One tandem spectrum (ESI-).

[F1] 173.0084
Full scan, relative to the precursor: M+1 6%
71.0140 = 0.034
82.9790 = 0.029
87.0091 = 1.000 <C3H3O3->
88.0160 = 0.027
88.9726 = 0.025
96.9940 = 0.090 <C4HO3->
98.1036 = 0.025
98.1308 = 0.025
101.0371 = 0.038
111.0086 = 0.026
115.0041 = 0.259 <C4H3O4->
116.0099 = 0.032
117.0095 = 0.025
124.9870 = 0.148
131.1211 = 0.022
139.0627 = 0.027
142.9972 = 0.055
150.0248 = 0.023
Call: C6H5O6-; most likely C6H6O6 as [M-H]-. No structure assigned. Estimated probability 0.96. RT = 0.8 min Collision energy 15.
Possible structures for C6H6O6 [M-H]- (probability): Dehydroascorbic acid, O=C1OC(C(O)CO)C(=O)C1=O (26%); O=C(O)C1=CC(O)C(=O)C(O)O1 (in silico) (3%); not listed (71%)

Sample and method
Acquired on: Waters SYNAPT G2-S
